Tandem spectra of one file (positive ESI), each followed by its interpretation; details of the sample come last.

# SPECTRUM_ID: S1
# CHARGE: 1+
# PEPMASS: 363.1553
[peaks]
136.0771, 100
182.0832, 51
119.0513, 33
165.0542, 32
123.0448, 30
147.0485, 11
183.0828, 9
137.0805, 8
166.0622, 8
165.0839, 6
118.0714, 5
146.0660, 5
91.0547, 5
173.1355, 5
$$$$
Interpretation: Composition C18H23N2O6+; not identified further. Class: Carboxylic acids and derivatives. Estimated probability 1.00. tR 0.5 min.
Fragment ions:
m/z 91.0547 C7H7+
m/z 123.0448 C7H7O2+
m/z 136.0771 C8H10NO+
m/z 165.0542 C9H9O3+

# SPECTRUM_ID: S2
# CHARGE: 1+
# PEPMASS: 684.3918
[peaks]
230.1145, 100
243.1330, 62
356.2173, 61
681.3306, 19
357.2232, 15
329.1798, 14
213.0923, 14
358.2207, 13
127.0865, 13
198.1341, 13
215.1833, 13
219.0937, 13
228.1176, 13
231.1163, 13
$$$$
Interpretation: Level 4: C38H52F3N5OS | [M+H]+. tR 3.5 min.
Fragment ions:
m/z 127.0865 C6H11N2O+
m/z 198.1341 C8H16N5O+
m/z 213.0923 C9H16F3S+
m/z 215.1833 C13H27S+

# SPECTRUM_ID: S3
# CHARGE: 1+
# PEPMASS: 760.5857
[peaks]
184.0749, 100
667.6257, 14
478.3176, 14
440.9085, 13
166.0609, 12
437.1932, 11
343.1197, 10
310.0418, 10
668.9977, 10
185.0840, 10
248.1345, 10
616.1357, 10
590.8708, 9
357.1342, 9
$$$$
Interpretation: Fragments are those of a phosphatidylcholine. Mass fits PC 34:1, C42H82NO8P, as [M+H]+. Only the total of carbons and double bonds is known. tR 6.4 min.
Fragment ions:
m/z 667.6257 C42H83O5+

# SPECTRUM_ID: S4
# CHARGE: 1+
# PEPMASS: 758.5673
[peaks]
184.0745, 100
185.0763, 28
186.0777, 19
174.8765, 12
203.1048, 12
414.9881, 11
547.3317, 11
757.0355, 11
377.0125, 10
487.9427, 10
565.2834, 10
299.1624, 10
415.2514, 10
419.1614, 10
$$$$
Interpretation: phosphatidylcholine; PC 34:2; C42H80NO8P; [M+H]+. Only the total of carbons and double bonds is known. tR 6.6 min.

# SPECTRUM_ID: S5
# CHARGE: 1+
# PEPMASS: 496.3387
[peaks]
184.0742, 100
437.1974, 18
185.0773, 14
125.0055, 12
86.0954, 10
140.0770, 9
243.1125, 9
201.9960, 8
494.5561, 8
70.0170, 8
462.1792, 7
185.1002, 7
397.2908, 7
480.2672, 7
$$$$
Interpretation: Composition C24H51NO7P+; not identified further. Estimated probability 0.98. tR 6.7 min.
Fragment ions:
m/z 86.0954 C5H12N+
m/z 243.1125 C12H20O3P+

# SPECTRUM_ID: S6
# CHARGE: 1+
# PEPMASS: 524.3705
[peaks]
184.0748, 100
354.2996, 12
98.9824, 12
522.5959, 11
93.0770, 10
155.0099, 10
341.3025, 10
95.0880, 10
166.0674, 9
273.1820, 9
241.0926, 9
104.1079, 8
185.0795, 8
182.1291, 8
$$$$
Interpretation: Lipid: LPC 18:0 (C26H54NO7P, [M+H]+). tR 7.3 min.
Fragment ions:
m/z 104.1079 C5H14NO+
m/z 155.0099 C3H8O5P+
m/z 341.3025 C21H41O3+
m/z 354.2996 C21H40NO3+

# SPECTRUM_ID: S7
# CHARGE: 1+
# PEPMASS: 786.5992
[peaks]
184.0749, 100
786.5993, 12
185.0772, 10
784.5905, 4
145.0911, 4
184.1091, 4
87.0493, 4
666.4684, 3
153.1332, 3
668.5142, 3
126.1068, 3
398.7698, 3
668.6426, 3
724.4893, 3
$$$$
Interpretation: Composition C44H85NO8P+; not identified further. Estimated probability 0.95. tR 7.7 min.

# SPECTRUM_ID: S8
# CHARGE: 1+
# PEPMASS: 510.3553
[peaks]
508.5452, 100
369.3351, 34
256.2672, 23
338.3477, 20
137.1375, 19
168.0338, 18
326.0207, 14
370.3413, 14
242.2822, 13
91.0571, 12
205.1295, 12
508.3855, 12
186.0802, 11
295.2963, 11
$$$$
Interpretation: Fragments are those of a lysophosphatidylethanolamine. Mass fits LPE 20:0, C25H52NO7P, as [M+H]+. tR 8.1 min.
Fragment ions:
m/z 369.3351 C23H45O3+

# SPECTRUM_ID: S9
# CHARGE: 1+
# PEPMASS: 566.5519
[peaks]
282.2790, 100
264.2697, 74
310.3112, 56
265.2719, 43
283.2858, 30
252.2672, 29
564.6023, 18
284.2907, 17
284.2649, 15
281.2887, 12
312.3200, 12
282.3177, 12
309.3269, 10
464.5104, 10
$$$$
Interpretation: Fragments are those of a ceramide. Mass fits Cer 18:1;O2/18:0, C36H71NO3, as [M+H]+. Double-bond positions are not determined. tR 11.0 min.
Fragment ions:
m/z 252.2672 C17H34N+
m/z 264.2697 C18H34N+
m/z 282.2790 C18H36NO+
m/z 282.3177 C19H40N+
m/z 310.3112 C20H40NO+

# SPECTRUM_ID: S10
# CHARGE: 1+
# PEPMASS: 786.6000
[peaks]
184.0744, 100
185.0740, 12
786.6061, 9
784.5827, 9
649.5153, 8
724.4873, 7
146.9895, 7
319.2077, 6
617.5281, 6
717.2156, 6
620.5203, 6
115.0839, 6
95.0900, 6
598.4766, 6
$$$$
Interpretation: Fragments are those of a phosphatidylcholine. Mass fits PC 36:2, C44H84NO8P, as [M+H]+. Sum composition; the individual chains are not resolved. tR 11.0 min.
Fragment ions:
m/z 319.2077 C23H27O+
m/z 598.4766 C31H69NO7P+
m/z 786.6061 C44H85NO8P+ (precursor)

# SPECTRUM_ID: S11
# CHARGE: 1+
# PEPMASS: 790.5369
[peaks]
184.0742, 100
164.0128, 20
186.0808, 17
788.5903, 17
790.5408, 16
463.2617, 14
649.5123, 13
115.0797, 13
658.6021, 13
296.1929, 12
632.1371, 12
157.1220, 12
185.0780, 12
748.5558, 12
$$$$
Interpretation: Best ion formula, uncertain: C45H77NO8P+. Estimated probability 0.74. tR 11.6 min.
Fragment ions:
m/z 157.1220 C9H17O2+
m/z 463.2617 C26H40O5P+
m/z 790.5408 C45H77NO8P+ (precursor)

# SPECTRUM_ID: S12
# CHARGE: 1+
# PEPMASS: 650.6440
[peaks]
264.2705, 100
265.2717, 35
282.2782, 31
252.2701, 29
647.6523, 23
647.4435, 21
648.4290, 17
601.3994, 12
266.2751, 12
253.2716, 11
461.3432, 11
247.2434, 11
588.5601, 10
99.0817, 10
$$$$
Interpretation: Head-group and chain ions give ceramide: Cer 18:1;O2/24:0, C42H83NO3, [M+H]+. tR 12.7 min.
Fragment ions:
m/z 99.0817 C6H11O+
m/z 247.2434 C18H31+
m/z 252.2701 C17H34N+
m/z 264.2705 C18H34N+
m/z 282.2782 C18H36NO+

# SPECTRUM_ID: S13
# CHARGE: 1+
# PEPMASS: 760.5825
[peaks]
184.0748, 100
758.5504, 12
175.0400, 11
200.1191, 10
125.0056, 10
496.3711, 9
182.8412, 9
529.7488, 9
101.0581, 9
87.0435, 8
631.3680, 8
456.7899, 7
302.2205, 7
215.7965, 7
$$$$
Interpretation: [M+H]+ of PC 34:1, C42H82NO8P (rule-based lipid annotation). tR 12.7 min.
Fragment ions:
m/z 87.0435 C4H7O2+
m/z 175.0400 C10H7O3+

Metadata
Study organism: Homo sapiens
Acquired on: maXis
Preparation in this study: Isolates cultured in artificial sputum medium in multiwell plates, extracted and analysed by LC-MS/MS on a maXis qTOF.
Sample metadata: material: culture; medium: artificial sputum medium
Title: CF Strains ASM Media
Repository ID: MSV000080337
